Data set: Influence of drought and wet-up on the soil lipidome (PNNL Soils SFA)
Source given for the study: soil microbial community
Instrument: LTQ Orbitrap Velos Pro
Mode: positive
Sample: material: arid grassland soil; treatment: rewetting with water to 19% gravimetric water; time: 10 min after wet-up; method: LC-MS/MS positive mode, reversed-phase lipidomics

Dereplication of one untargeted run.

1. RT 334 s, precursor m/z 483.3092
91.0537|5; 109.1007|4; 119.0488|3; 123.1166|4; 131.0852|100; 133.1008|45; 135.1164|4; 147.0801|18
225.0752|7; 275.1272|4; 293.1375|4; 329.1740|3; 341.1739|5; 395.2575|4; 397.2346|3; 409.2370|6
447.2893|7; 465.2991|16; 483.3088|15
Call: The ion is C30H43O5+.
Peaks: 91.0537 C7H7+; 109.1007 C8H13+; 131.0852 C10H11+; 133.1008 C10H13+; 135.1164 C10H15+; 147.0801 C10H11O+; 225.0752 C11H13O5+; 293.1375 C16H21O5+ loss of C14H22; 341.1739 C21H25O4+ loss of C9H18O; 409.2370 C26H33O4+ loss of C4H10O; 447.2893 C30H39O3+ loss of 2 H2O; 465.2991 C30H41O4+ loss of H2O; 483.3088 precursor

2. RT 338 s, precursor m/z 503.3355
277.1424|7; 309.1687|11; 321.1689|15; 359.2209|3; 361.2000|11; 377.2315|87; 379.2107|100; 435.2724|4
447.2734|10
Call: Ion C30H47O6+, likely [M+H]+ of C30H46O6; structure open.
Peaks: 277.1424 C16H21O4+; 309.1687 C17H25O5+ loss of C13H22O; 321.1689 C18H25O5+ loss of C12H22O; 361.2000 C21H29O5+ loss of C9H18O; 377.2315 C22H33O5+ loss of C8H14O; 379.2107 C21H31O6+ loss of C9H16; 435.2724 C25H39O6+ loss of C5H8; 447.2734 C26H39O6+ loss of C4H8

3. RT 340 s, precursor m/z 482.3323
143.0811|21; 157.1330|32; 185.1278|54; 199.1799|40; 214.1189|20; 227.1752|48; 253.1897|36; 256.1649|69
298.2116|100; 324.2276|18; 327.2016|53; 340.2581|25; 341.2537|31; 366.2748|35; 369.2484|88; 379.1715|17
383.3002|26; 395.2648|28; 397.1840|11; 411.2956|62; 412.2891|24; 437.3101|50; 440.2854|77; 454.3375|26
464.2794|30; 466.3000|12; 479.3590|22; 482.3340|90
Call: Ion C24H44N5O5+, likely [M+H]+ of C24H43N5O5; structure open. Likely class: Carboxylic acids and derivatives.
Peaks: 143.0811 C6H11N2O2+; 157.1330 C8H17N2O+; 185.1278 C9H17N2O2+; 199.1799 C11H23N2O+; 214.1189 C9H16N3O3+; 227.1752 C12H23N2O2+; 253.1897 C14H25N2O2+; 256.1649 C12H22N3O3+; 298.2116 C15H28N3O3+ loss of C9H16N2O2; 324.2276 C17H30N3O3+ loss of C7H14N2O2; 327.2016 C15H27N4O4+ loss of C9H17NO; 340.2581 C18H34N3O3+ loss of C6H10N2O2; 341.2537 C17H33N4O3+ loss of C7H11NO2; 366.2748 C20H36N3O3+ loss of C4H8N2O2; 369.2484 C18H33N4O4+ loss of C6H11NO; 383.3002 C20H39N4O3+ loss of C4H5NO2; 395.2648 C20H35N4O4+ loss of C4H9NO; 411.2956 C21H39N4O4+ loss of C3H5NO; 412.2891 C20H38N5O4+ loss of C4H6O; 437.3101 C23H41N4O4+ loss of CH3NO; 440.2854 C21H38N5O5+ loss of C3H6; 454.3375 C23H44N5O4+ loss of CO; 466.3000 C23H40N5O5+ loss of CH4; 482.3340 precursor
